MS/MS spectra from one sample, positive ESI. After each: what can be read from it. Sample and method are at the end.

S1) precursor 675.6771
  338.342, 100 = C22H44NO+
  339.345, 26
  321.316, 24 = C22H41O+
  303.305, 13 = C22H39+
  322.319, 6
  135.117, 5 = C10H15+
  111.117, 4 = C8H15+
  149.133, 4
  142.123, 4
  97.101, 4
  128.107, 4
  304.309, 3
  254.248, 3
  184.170, 3
-> Composition C44H87N2O2+; not identified further. Likely class: Fatty Acyls. Confidence 0.99. Elutes at 586 s.

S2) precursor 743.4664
  148.998, 100 = C2H7NaO4P+
  743.463, 64 = C41H69NaO8P+ (precursor)
  617.458, 58
  621.485, 40 = C39H66NaO4+ (loss of C2H3O4P)
  599.502, 27
  618.458, 21
  575.503, 20
  601.519, 20 = C39H69O4+ (loss of C2NaO4P)
  465.239, 19
  595.471, 18
  467.249, 17
  489.233, 13
  301.216, 12 = C20H29O2+
  596.477, 9
-> C41H69NaO8P+; most likely C41H69O8P as [M+Na]+. No structure assigned. Likely class: Glycerophospholipids. Confidence 0.92. Elutes at 745 s.
Chance of each structure for C41H69O8P [M+Na]+: 0.30 CCC=CCC=CCC=CCCCCCCCC(=O)OCC(COP(=O)(O)OCC)OC(=O)CCCCCCCC=CCC=CCC=CCC; 0.11 CCC=CCC=CCC=CCCCCCCCCCC(=O)OC(COC(=O)CCCCCC=CCC=CCC=CCC)COP(=O)(O)OCC; 0.59 none of these

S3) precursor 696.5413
  575.503, 100 = C37H67O4+ (loss of C3H7NO4)
  573.489, 19 = C37H65O4+ (loss of C3H9NO4)
  313.274, 10 = C19H37O3+
  262.253, 10 = C18H32N+
  263.238, 8 = C18H31O+
  183.042, 8
  574.492, 7
  239.238, 6
  576.508, 6
  337.274, 4 = C21H37O3+
  109.102, 4 = C8H13+
  95.087, 4
  137.132, 3
  599.505, 3
-> Composition C40H74NO8+; not identified further. Likely class: Sphingolipids. Confidence 0.98. Elutes at 603 s.

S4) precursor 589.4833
  311.258, 100 = C19H35O3+
  335.258, 100 = C21H35O3+
  589.484, 63 = C37H65O5+ (precursor)
  261.222, 45 = C18H29O+
  571.474, 44 = C37H63O4+ (loss of H2O)
  572.478, 27 = C37H64O4+•
  312.261, 26
  135.116, 24 = C10H15+
  558.018, 23
  123.118, 19
  121.103, 18
  109.102, 18 = C8H13+
  149.130, 17
  133.101, 17 = C10H13+
-> Composition C37H65O5+; not identified further. Confidence 1.00. Elutes at 628 s.

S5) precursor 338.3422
  338.342, 100 = C22H44NO+ (precursor)
  135.117, 72 = C10H15+
  97.101, 67 = C7H13+
  114.091, 64 = C6H12NO+
  149.133, 58 = C11H17+ (loss of C11H27NO)
  121.101, 50 = C9H13+
  83.086, 46 = C6H11+
  128.107, 44 = C7H14NO+
  321.315, 42 = C22H41O+ (loss of NH3)
  303.304, 42 = C22H39+ (loss of H2O + NH3)
  100.076, 41 = C5H10NO+
  111.081, 40 = C7H11O+
  111.118, 39 = C8H15+
  142.123, 36 = C8H16NO+ (loss of C14H28)
-> Composition C22H44NO+; not identified further. Likely class: Fatty Acyls. Confidence 1.00. Elutes at 584 s.

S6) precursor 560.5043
  137.060, 100 = C8H9O2+
  154.086, 53 = C8H12NO2+
  560.505, 19 = C36H66NO3+ (precursor)
  138.062, 12
  152.071, 4 = C8H10NO2+
  155.090, 4
  119.050, 3 = C8H7O+
  424.449, 3
  515.311, 2
  133.973, 2
-> [M+H]+ of C36H65NO3; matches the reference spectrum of CCCCCCCCCCCCCCCCCCCCCCCCCCCC(=O)NCCc1ccc(O)c(O)c1. Branching and double-bond position are not determined by this spectrum. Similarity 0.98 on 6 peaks. Elutes at 702 s.

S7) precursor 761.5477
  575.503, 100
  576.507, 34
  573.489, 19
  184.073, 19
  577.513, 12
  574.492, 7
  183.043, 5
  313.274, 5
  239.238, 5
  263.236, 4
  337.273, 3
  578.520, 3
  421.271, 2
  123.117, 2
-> Unknown. Elutes at 626 s.

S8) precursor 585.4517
  585.451, 100 = C37H61O5+ (precursor)
  335.258, 26 = C21H35O3+
  567.443, 21 = C37H59O4+ (loss of H2O)
  307.228, 20 = C19H31O3+
  135.116, 20
  147.116, 18 = C11H15+
  133.102, 14 = C10H13+
  121.102, 13 = C9H13+
  159.117, 12 = C12H15+
  493.403, 11 = C34H53O2+ (loss of C3H8O3)
  145.101, 11 = C11H13+
  261.222, 10 = C18H29O+
  149.134, 10
  173.134, 10
-> Best ion formula, uncertain: C37H61O5+. Elutes at 552 s.

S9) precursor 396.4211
  396.421, 100 = C26H54NO+ (precursor)
  144.138, 18 = C8H18NO+
  145.143, 3
  88.075, 2
-> Composition C26H54NO+; not identified further. Confidence 0.92. Elutes at 655 s.
Chance of each structure for C26H53NO [M+H]+: 0.13 N-octadecyloctanamide, CCCCCCCCCCCCCCCCCCNC(=O)CCCCCCC; 0.04 CCCCCCCCCCCCCCCCCCNC(=O)C(CCC)CCC (in silico); 0.83 none of these

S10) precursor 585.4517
  585.452, 100 = C37H61O5+ (precursor)
  335.258, 23 = C21H35O3+
  307.227, 18 = C19H31O3+
  567.442, 17 = C37H59O4+ (loss of H2O)
  133.101, 14 = C10H13+
  147.117, 12 = C11H15+
  121.101, 12 = C9H13+
  261.221, 11 = C18H29O+
  135.117, 11 = C10H15+
  109.102, 11 = C8H13+
  493.404, 10 = C34H53O2+ (loss of C3H8O3)
  173.133, 9 = C13H17+
  159.116, 9 = C12H15+
  149.132, 9 = C11H17+
-> Composition C37H61O5+; not identified further. Likely class: Glycerolipids. Confidence 1.00. Elutes at 588 s.

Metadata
Source given for the study: food metagenome
MS platform: maXis
Study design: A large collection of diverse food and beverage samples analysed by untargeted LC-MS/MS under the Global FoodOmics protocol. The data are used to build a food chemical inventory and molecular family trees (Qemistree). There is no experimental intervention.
Material: red chard
Method: dilution 1x
Dataset: GFOP - subsets - Qemistree
Repository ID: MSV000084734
